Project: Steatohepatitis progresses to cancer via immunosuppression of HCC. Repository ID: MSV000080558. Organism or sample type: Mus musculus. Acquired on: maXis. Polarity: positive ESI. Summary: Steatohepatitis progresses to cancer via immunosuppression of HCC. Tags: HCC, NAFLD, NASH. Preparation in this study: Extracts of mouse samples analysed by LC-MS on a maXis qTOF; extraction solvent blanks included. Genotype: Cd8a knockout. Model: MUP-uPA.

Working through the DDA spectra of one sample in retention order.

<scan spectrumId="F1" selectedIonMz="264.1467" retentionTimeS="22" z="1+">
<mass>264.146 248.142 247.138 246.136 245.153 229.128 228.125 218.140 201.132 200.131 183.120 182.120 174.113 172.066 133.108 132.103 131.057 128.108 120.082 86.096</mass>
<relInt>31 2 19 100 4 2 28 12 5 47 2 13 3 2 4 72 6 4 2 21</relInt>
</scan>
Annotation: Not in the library, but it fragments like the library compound (CC(C)CC(NC(C=O)C(O)C(O)C(O)CO)C(=O)O) offset by -30.0106 = -CH2O. That gives C11H21NO6 ([M+H]+). The link is tentative.
Annotated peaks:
86.096: C5H12N+ loss of C6H10O6
128.108: C7H14NO+ loss of C4H8O5
132.103: C6H14NO2+ loss of C5H8O4
174.113: C8H16NO3+ loss of C3H6O3
182.120: C10H16NO2+ loss of CH6O4
200.131: C10H18NO3+ loss of CH2O2 + H2O
218.140: C10H20NO4+ loss of CH2O2
228.125: C11H18NO4+ loss of 2 H2O
246.136: C11H20NO5+ loss of H2O
264.146: C11H22NO6+ (precursor)

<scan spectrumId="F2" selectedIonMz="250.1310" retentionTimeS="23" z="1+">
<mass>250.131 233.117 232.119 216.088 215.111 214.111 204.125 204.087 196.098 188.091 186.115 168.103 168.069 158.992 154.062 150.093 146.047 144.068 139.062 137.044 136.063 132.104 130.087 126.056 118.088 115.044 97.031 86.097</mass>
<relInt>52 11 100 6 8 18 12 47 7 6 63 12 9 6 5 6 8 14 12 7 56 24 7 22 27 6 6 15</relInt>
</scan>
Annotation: Likely formula C10H19NO6 ([M+H]+, ion C10H20NO6+). Estimated probability 0.92.
Possible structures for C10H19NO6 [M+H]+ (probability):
23% CC(C)C(NCC(=O)C(O)C(O)CO)C(=O)O
9% O=C(O)C1CCCN1CC(O)C(O)C(O)CO
4% Conagenin, CC(O)C(C)C(O)C(=O)NC(C)(CO)C(=O)O
64% not listed
Annotated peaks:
86.097: C5H12N+ loss of C5H8O6
97.031: C5H5O2+ loss of C5H15NO4
118.088: C5H12NO2+ loss of C5H8O4
126.056: C6H8NO2+ loss of C4H12O4
130.087: C6H12NO2+ loss of C4H8O4
132.104: C6H14NO2+ loss of C4H6O4
136.063: C4H10NO4+ loss of C6H10O2
137.044: C4H9O5+ loss of C6H11NO
139.062: C4H11O5+ loss of C6H9NO
144.068: C6H10NO3+ loss of C4H10O3
146.047: C5H8NO4+ loss of C5H12O2
150.093: C9H12NO+ loss of CH8O5
168.103: C9H14NO2+ loss of CH6O4
186.115: C9H16NO3+ loss of CH2O2 + H2O
188.091: C8H14NO4+ loss of C2H6O2
196.098: C10H14NO3+ loss of 3 H2O
204.087: C8H14NO5+ loss of C2H6O
204.125: C9H18NO4+ loss of CH2O2
214.111: C10H16NO4+ loss of 2 H2O
216.088: C9H14NO5+ loss of CH6O
232.119: C10H18NO5+ loss of H2O
250.131: C10H20NO6+ (precursor)

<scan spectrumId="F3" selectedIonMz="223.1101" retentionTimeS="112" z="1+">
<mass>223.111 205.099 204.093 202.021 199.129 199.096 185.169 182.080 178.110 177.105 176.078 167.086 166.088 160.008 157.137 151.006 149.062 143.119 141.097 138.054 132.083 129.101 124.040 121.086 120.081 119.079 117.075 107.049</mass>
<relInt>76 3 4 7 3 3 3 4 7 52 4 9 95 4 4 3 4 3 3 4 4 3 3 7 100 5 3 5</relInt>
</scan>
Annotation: The ion is C11H15N2O3+. Class: Carboxylic acids and derivatives. Estimated probability 1.00.
Annotated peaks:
107.049: C7H7O+ loss of C4H8N2O2
120.081: C8H10N+ loss of C3H5NO3
166.088: C9H12NO2+ loss of C2H3NO
177.105: C10H13N2O+ loss of CH2O2
182.080: C9H12NO3+ loss of C2H3N
223.111: C11H15N2O3+ (precursor)

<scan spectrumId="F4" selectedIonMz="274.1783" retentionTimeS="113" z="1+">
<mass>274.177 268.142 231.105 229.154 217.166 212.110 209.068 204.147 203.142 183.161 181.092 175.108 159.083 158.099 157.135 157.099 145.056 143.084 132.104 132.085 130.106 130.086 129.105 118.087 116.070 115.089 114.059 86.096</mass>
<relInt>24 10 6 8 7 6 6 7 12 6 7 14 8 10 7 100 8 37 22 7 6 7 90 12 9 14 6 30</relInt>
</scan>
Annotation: Likely formula C12H23N3O4 ([M+H]+, ion C12H24N3O4+). Estimated probability 0.94.
Annotated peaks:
86.096: C5H12N+ loss of C7H12N2O4
115.089: C5H11N2O+ loss of C7H13NO3
116.070: C5H10NO2+ loss of C7H14N2O2
118.087: C5H12NO2+ loss of C7H12N2O2
129.105: C6H13N2O+ loss of C6H11NO3
130.086: C6H12NO2+ loss of C6H12N2O2
132.104: C6H14NO2+ loss of C6H10N2O2
143.084: C6H11N2O2+ loss of C6H13NO2
157.099: C7H13N2O2+ loss of C5H11NO2
157.135: C8H17N2O+ loss of C4H7NO3
158.099: C11H12N+ loss of CH12N2O4
159.083: C11H11O+ loss of CH13N3O3
175.108: C7H15N2O3+ loss of C5H9NO
203.142: C9H19N2O3+ loss of C3H5NO
229.154: C11H21N2O3+ loss of CH3NO
274.177: C12H24N3O4+ (precursor)

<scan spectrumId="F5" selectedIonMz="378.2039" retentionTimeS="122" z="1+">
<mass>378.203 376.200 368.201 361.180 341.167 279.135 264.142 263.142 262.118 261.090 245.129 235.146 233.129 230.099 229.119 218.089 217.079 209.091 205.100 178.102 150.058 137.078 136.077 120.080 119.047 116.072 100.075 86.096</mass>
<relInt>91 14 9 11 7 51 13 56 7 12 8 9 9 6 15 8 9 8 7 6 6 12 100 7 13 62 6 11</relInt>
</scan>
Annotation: Likely formula C19H27N3O5 ([M+H]+, ion C19H28N3O5+). Class: Carboxylic acids and derivatives. Estimated probability 0.94.
Possible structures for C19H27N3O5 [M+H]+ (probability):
13% Val-Tyr-Pro, CC(C)C(N)C(=O)NC(Cc1ccc(O)cc1)C(=O)N1CCCC1C(=O)O
4% Tyr-Val-Pro, CC(C)C(NC(=O)C(N)Cc1ccc(O)cc1)C(=O)N1CCCC1C(=O)O
83% not listed
Annotated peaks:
86.096: C5H12N+
100.075: C5H10NO+
116.072: C5H10NO2+
119.047: C3H7N2O3+
120.080: C8H10N+
136.077: C8H10NO+
205.100: C11H13N2O2+ loss of C8H15NO3
229.119: C10H17N2O4+ loss of C9H11NO
230.099: C17H12N+ loss of C2H16N2O5
233.129: C13H17N2O2+ loss of C6H11NO3
235.146: C13H19N2O2+ loss of C6H9NO3
245.129: C14H17N2O2+ loss of C5H11NO3
261.090: C13H13N2O4+ loss of C6H15NO
262.118: C13H16N3O3+ loss of C6H12O2
263.142: C14H19N2O3+ loss of C5H9NO2
279.135: C14H19N2O4+ loss of C5H9NO
361.180: C19H25N2O5+ loss of NH3

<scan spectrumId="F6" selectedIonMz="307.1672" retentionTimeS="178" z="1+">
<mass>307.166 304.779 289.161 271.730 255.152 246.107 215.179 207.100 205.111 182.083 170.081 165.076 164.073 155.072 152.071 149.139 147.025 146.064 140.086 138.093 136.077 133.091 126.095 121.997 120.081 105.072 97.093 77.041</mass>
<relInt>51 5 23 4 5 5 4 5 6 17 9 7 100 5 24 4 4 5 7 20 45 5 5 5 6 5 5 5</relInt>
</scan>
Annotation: The ion is C16H23N2O4+. Estimated probability 0.99.
Annotated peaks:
77.041: C6H5+
105.072: C8H9+
120.081: C8H10N+ loss of C8H13NO4
136.077: C8H10NO+ loss of C8H13NO3
138.093: C8H12NO+ loss of C8H11NO3
152.071: C8H10NO2+ loss of C8H13NO2
155.072: C8H11O3+ loss of C8H12N2O
164.073: C9H10NO2+ loss of C7H13NO2
170.081: C8H12NO3+ loss of C8H11NO
182.083: C9H12NO3+ loss of C7H11NO
307.166: C16H23N2O4+ (precursor)

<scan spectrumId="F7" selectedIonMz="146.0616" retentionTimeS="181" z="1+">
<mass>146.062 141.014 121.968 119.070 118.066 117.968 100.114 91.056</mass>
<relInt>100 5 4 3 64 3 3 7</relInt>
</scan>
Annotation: The ion is C9H8NO+. Estimated probability 1.00.
Annotated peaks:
91.056: C7H7+ loss of C2HNO
118.066: C8H8N+ loss of CO
146.062: C9H8NO+ (precursor)

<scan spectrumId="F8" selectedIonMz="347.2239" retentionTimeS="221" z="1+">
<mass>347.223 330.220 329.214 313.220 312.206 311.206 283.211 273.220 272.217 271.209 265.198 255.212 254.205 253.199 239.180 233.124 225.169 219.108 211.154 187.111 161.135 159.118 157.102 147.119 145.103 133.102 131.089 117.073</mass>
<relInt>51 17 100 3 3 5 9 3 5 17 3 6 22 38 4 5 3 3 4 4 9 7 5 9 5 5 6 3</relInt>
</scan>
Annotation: The ion is C21H31O4+. Class: Steroids and steroid derivatives. Estimated probability 0.99.
Annotated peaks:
133.102: C10H13+
145.103: C11H13+
147.119: C11H15+
157.102: C12H13+ loss of C9H18O4
159.118: C12H15+ loss of C9H16O4
161.135: C12H17+ loss of C9H14O4
253.199: C19H25+ loss of C2H6O4
255.212: C19H27+ loss of C2H4O4
271.209: C19H27O+ loss of C2H4O3
311.206: C21H27O2+ loss of 2 H2O
329.214: C21H29O3+ loss of H2O
347.223: C21H31O4+ (precursor)

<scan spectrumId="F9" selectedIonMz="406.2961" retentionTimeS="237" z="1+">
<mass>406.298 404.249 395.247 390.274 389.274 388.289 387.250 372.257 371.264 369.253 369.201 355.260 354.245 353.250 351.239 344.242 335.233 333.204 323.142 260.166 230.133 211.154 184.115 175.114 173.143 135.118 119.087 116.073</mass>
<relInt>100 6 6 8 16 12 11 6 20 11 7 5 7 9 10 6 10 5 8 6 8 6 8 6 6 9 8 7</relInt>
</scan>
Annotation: The ion is C24H40NO4+. Class: Steroids and steroid derivatives. Estimated probability 0.97.
Possible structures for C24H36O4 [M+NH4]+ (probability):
25% 3,12-Diketocholanic acid, CC(CCC(=O)O)C1CCC2C3CCC4CC(=O)CCC4(C)C3CC(=O)C12C
9% C=C1C(=O)OCC1C1CCC2(O)C3CCC4CC(O)CCC4(C)C3CCC12C
7% 7alpha-hydroxy-3-oxochol-4-en-24-oate, CC(CCC(=O)O)C1CCC2C3C(O)CC4=CC(=O)CCC4(C)C3CCC12C
3% 3,6-Diketocholanic acid, CC(CCC(=O)O)C1CCC2C3CC(=O)C4CC(=O)CCC4(C)C3CCC12C
56% not listed
Annotated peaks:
116.073: C5H10NO2+
119.087: C9H11+
135.118: C10H15+
175.114: C12H15O+
184.115: C13H14N+
260.166: C16H22NO2+ loss of C8H18O2
353.250: C24H33O2+ loss of 2 H2O + NH3
354.245: C23H32NO2+ loss of CH8O2
371.264: C24H35O3+ loss of H2O + NH3
372.257: C23H34NO3+ loss of CH6O
388.289: C24H38NO3+ loss of H2O
389.274: C24H37O4+ loss of NH3
406.298: C24H40NO4+ (precursor)

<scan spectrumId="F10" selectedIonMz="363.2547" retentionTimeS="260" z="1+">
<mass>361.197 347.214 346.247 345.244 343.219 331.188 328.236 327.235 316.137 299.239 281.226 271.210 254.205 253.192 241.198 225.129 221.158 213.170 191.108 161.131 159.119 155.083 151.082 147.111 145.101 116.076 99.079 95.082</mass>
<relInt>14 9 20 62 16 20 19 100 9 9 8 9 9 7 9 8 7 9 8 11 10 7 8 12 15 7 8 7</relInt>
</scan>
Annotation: The ion is C22H35O4+. Estimated probability 0.99.
Annotated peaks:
145.101: C11H13+
159.119: C12H15+
191.108: C12H15O2+ loss of C10H20O2
221.158: C14H21O2+ loss of C8H14O2
241.198: C18H25+ loss of C4H10O4
271.210: C19H27O+ loss of C3H8O3
281.226: C21H29+ loss of CH6O4
299.239: C21H31O+ loss of CH2O2 + H2O
327.235: C22H31O2+ loss of 2 H2O
345.244: C22H33O3+ loss of H2O

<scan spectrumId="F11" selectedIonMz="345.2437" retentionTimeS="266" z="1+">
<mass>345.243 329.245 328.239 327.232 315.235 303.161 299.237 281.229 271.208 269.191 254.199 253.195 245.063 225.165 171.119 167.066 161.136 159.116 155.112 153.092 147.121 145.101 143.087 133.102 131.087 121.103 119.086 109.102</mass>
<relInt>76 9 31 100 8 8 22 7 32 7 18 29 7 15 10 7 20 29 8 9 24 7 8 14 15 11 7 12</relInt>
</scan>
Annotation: The ion is C22H33O3+. Estimated probability 1.00.
Annotated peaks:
109.102: C8H13+
119.086: C9H11+
121.103: C9H13+
131.087: C10H11+
133.102: C10H13+
143.087: C11H11+
145.101: C11H13+
153.092: C9H13O2+ loss of C13H20O
159.116: C12H15+ loss of C10H18O3
171.119: C13H15+ loss of C9H18O3
225.165: C17H21+ loss of C5H12O3
253.195: C19H25+ loss of C3H8O3
269.191: C19H25O+ loss of C3H8O2
271.208: C19H27O+ loss of C3H6O2
281.229: C21H29+ loss of CH2O2 + H2O
299.237: C21H31O+ loss of CH2O2
315.235: C21H31O2+ loss of CH2O
327.232: C22H31O2+ loss of H2O
345.243: C22H33O3+ (precursor)

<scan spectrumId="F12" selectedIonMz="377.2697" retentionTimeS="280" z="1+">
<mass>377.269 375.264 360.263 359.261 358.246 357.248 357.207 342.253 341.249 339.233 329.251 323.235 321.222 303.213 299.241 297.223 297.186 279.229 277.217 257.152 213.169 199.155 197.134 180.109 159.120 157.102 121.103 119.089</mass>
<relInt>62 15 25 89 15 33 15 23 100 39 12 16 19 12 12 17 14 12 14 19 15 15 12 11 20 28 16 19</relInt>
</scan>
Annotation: The ion is C23H37O4+. Estimated probability 0.98.
Annotated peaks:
121.103: C9H13+
157.102: C12H13+
159.120: C12H15+
197.134: C15H17+ loss of C8H20O4
277.217: C18H29O2+ loss of C5H8O2
297.186: C20H25O2+ loss of C3H12O2
297.223: C21H29O+ loss of C2H8O3
299.241: C21H31O+ loss of C2H6O3
323.235: C23H31O+ loss of 3 H2O
329.251: C22H33O2+ loss of CH4O2
341.249: C23H33O2+ loss of 2 H2O
359.261: C23H35O3+ loss of H2O
377.269: C23H37O4+ (precursor)

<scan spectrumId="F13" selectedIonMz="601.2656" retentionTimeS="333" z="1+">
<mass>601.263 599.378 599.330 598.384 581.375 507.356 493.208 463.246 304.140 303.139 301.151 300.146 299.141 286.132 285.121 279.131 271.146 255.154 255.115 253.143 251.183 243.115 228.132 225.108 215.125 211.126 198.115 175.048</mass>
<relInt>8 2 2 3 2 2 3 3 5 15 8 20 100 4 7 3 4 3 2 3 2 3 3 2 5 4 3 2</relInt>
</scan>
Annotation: Likely formula C33H36N4O7 ([M+H]+, ion C33H37N4O7+). Estimated probability 0.90.
Annotated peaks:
285.121: C11H17N4O5+
299.141: C17H19N2O3+
601.263: C33H37N4O7+ (precursor)

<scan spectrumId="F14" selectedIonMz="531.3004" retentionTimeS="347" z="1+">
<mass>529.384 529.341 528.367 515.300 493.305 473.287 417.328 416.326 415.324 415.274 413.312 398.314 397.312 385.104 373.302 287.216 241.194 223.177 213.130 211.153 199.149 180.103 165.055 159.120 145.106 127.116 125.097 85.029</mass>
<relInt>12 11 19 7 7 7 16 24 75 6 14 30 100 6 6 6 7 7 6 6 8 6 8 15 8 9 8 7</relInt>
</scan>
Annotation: The ion is C27H47O8S+. Class: Steroids and steroid derivatives. Estimated probability 0.98.
Possible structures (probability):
19% 5beta-scymnol sulfate, CC(CCC(O)C(CO)COS(=O)(=O)O)C1CCC2C3C(O)CC4CC(O)CCC4(C)C3CC(O)C12C as [M+H-H2O]+
3% CC(CCCC(C)C1CCC2C3C(O)CC4CC(OS(=O)(=O)O)CCC4(C)C3CC(O)C12C)C(=O)O as [M+H]+ (in silico)
78% not listed
Annotated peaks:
85.029: C4H5O2+
125.097: C8H13O+
145.106: C8H17S+
159.120: C9H19S+
165.055: C9H9O3+
199.149: C15H19+
211.153: C13H23S+
397.312: C24H45O2S+ loss of C3H2O6
413.312: C24H45O3S+ loss of C3H2O5
415.324: C24H47O3S+ loss of C3O5

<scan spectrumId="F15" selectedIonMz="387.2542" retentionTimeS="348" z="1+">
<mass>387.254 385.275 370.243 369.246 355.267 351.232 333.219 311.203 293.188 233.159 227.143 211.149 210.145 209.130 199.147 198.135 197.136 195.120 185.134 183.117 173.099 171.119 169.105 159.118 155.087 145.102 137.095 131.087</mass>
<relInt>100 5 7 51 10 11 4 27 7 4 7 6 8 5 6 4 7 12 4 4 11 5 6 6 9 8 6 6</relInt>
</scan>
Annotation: The ion is C24H35O4+. Class: Steroids and steroid derivatives. Estimated probability 1.00.
Possible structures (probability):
30% 12alpha-hydroxy-3-oxochola-4,6-dien-24-oate, CC(CCC(=O)O)C1CCC2C3C=CC4=CC(=O)CCC4(C)C3CC(O)C12C as [M+H]+
5% 7alpha,12alpha-dihydroxy-3-oxochol-4-en-24-oate, CC(CCC(=O)O)C1CCC2C3C(O)CC4=CC(=O)CCC4(C)C3CC(O)C12C as [M+H-H2O]+
65% not listed
Annotated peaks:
131.087: C10H11+
137.095: C9H13O+
145.102: C11H13+
155.087: C12H11+
159.118: C12H15+
171.119: C13H15+
173.099: C12H13O+
183.117: C14H15+
185.134: C14H17+
195.120: C15H15+ loss of C9H20O4
197.136: C15H17+ loss of C9H18O4
211.149: C16H19+ loss of C8H16O4
227.143: C16H19O+ loss of C8H16O3
311.203: C21H27O2+ loss of C3H8O2
351.232: C24H31O2+ loss of 2 H2O
369.246: C24H33O3+ loss of H2O
387.254: C24H35O4+ (precursor)

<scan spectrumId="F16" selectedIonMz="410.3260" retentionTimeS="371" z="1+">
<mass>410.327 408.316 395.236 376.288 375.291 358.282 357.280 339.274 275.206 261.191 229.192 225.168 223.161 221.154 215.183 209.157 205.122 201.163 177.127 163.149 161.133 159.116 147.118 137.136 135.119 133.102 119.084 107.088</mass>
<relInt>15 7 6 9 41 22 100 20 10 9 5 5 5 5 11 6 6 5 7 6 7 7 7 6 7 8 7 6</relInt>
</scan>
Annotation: Level 3: C24H40O4 | [M+NH4]+ | Deoxycholic acid or isomer | CC(CCC(=O)O)C1CCC2C3CCC4CC(O)CCC4(C)C3CC(O)C12C Alternative with the same formula: ChenoDeoxyCholic acid (CC(CCC(=O)O)C1CCC2C3C(O)CC4CC(O)CCC4(C)C3CCC12C). Class: Lipids and lipid-like molecules > Steroids and steroid derivatives.
Annotated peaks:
107.088: C8H11+
133.102: C10H13+
135.119: C10H15+
147.118: C11H15+
159.116: C12H15+
161.133: C12H17+
163.149: C12H19+
201.163: C15H21+
215.183: C16H23+ loss of C8H21NO4
221.154: C14H21O2+ loss of C10H23NO2
339.274: C24H35O+ loss of H9NO3
357.280: C24H37O2+ loss of 2 H2O + NH3
375.291: C24H39O3+ loss of H2O + NH3
376.288: C23H38NO3+ loss of CH6O
410.327: C24H44NO4+ (precursor)

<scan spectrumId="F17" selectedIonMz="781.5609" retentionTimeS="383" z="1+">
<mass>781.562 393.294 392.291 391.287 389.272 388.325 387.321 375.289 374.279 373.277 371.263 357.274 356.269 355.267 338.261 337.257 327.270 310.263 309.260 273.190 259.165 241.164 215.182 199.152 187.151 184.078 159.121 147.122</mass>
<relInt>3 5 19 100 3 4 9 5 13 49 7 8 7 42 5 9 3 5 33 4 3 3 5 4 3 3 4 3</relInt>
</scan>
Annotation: The ion is C48H77O8+. Class: Steroids and steroid derivatives. Estimated probability 1.00.
Annotated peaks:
215.182: C16H23+
309.260: C23H33+
355.267: C24H35O2+
371.263: C24H35O3+
373.277: C24H37O3+
375.289: C24H39O3+
391.287: C24H39O4+
781.562: C48H77O8+ (precursor)

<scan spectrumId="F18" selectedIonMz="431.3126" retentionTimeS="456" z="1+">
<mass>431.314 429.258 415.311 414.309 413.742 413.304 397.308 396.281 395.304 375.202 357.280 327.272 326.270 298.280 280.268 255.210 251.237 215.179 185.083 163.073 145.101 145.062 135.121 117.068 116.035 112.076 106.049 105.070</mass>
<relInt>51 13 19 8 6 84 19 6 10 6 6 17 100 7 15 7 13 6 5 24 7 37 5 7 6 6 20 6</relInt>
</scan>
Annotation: Likely formula C22H42N2O6 ([M+H]+, ion C22H43N2O6+). Class: Carboxylic acids and derivatives. Estimated probability 0.94.
Possible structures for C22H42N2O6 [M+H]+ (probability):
46% N-3-hydroxy-13-methyl-hexadecanoyl glycyl-serine, CC(C)CCCCCCCCCCCC(O)CC(=O)NCC(=O)NC(CO)C(=O)O
4% CCCCCCCCCCCCCCC(O)CC(=O)NCC(=O)NC(CO)C(=O)O (in silico)
50% not listed
Annotated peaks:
105.070: C8H9+
106.049: C3H8NO3+
112.076: C6H10NO+
116.035: C4H6NO3+
117.068: C4H9N2O2+
145.062: C5H9N2O3+
145.101: C11H13+
163.073: C5H11N2O4+
185.083: C9H13O4+
251.237: C17H31O+ loss of C5H12N2O5
280.268: C18H34NO+ loss of C4H9NO5
326.270: C19H36NO3+ loss of C3H7NO3
357.280: C19H37N2O4+ loss of C3H6O2
396.281: C22H38NO5+ loss of H2O + NH3
413.304: C22H41N2O5+ loss of H2O
431.314: C22H43N2O6+ (precursor)

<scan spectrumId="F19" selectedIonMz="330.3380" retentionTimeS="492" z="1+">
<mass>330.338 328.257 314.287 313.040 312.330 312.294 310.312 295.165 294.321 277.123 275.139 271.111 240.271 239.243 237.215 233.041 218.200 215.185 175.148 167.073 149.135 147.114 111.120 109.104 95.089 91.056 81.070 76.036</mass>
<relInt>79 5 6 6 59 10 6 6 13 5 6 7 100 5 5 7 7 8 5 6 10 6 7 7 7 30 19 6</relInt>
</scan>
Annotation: The ion is C20H44NO2+. Estimated probability 0.90.
Annotated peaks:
81.070: C6H9+
109.104: C8H13+
149.135: C11H17+ loss of C9H27NO2
240.271: C16H34N+ loss of C4H10O2
312.330: C20H42NO+ loss of H2O
330.338: C20H44NO2+ (precursor)

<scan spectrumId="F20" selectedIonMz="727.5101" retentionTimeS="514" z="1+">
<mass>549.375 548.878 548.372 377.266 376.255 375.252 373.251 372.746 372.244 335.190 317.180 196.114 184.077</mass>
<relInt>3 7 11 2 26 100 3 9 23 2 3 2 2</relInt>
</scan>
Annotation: The ion is C42H72NaO8+. Estimated probability 0.96.

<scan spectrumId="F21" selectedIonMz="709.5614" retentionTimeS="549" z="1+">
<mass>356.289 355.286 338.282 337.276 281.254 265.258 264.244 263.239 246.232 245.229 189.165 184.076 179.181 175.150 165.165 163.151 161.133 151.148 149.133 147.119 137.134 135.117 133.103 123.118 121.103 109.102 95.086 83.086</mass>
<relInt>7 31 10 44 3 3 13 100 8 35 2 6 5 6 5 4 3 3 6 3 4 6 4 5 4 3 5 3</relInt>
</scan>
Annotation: The ion is C42H77O8+. Estimated probability 1.00.
Annotated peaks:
95.086: C7H11+
121.103: C9H13+
123.118: C9H15+
135.117: C10H15+
149.133: C11H17+
165.165: C12H21+
175.150: C13H19+
179.181: C13H23+
245.229: C18H29+
263.239: C18H31O+
337.276: C21H37O3+
355.286: C21H39O4+

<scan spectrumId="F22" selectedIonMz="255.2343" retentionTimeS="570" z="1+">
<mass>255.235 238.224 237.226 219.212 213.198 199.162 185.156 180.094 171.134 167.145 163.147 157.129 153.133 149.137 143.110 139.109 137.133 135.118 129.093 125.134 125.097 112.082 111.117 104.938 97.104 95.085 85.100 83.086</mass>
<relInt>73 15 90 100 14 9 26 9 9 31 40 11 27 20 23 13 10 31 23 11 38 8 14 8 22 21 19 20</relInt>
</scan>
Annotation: The ion is C16H31O2+. Estimated probability 0.99.
Annotated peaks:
83.086: C6H11+ loss of C10H20O2
95.085: C7H11+ loss of C9H20O2
111.117: C8H15+ loss of C8H16O2
125.097: C8H13O+ loss of C8H18O
125.134: C9H17+ loss of C7H14O2
129.093: C7H13O2+ loss of C9H18
135.118: C10H15+ loss of C6H16O2
137.133: C10H17+ loss of C6H14O2
167.145: C11H19O+ loss of C5H12O
185.156: C11H21O2+ loss of C5H10
219.212: C16H27+ loss of 2 H2O
237.226: C16H29O+ loss of H2O
255.235: C16H31O2+ (precursor)
